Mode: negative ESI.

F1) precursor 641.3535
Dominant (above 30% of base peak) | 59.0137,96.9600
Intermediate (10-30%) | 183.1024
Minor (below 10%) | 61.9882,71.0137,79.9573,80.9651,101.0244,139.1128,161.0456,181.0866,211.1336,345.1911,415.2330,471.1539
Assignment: Unassigned. CE 27.5.

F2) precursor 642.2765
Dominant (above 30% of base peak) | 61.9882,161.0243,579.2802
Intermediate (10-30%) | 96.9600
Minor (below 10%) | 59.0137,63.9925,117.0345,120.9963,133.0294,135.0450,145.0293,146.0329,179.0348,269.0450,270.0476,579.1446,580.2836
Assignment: Not annotated. CE 27.5.

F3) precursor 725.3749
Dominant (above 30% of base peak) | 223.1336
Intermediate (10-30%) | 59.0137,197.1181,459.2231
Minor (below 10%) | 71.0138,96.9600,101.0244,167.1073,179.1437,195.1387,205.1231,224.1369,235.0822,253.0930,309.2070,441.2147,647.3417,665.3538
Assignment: Unknown. CE 27.5.

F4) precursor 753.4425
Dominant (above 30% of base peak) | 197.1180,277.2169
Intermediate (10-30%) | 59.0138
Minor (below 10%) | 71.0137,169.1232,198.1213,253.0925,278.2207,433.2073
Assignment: Unassigned. CE 27.5.

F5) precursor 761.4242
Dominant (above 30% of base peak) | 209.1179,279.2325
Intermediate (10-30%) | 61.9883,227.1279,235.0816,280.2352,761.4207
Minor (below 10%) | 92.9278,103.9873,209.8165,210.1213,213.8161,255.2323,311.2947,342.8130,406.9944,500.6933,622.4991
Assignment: No confident match or formula. CE 27.5.

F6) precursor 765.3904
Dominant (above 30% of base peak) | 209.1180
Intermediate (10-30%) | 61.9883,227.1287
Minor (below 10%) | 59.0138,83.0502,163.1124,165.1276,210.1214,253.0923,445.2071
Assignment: Unassigned. CE 27.5.

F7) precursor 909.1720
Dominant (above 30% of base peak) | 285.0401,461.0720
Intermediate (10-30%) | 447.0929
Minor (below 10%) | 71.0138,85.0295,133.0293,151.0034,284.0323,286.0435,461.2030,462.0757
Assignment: No annotation. CE 27.5.

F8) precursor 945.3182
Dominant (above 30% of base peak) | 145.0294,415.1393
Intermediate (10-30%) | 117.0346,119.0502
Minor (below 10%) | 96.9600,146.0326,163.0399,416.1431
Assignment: No confident match or formula. CE 27.5.

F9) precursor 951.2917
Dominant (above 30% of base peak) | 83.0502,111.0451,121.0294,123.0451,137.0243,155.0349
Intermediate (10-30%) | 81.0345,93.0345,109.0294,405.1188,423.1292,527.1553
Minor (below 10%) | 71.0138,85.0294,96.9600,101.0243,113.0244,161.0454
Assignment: No annotation. CE 27.5.

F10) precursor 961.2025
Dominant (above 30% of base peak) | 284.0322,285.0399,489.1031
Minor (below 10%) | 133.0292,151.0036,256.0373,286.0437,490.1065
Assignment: No confident match or formula. CE 27.5.

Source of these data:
Species named by the depositors: Salix chienii
Mass spectrometer: Q Exactive
Study: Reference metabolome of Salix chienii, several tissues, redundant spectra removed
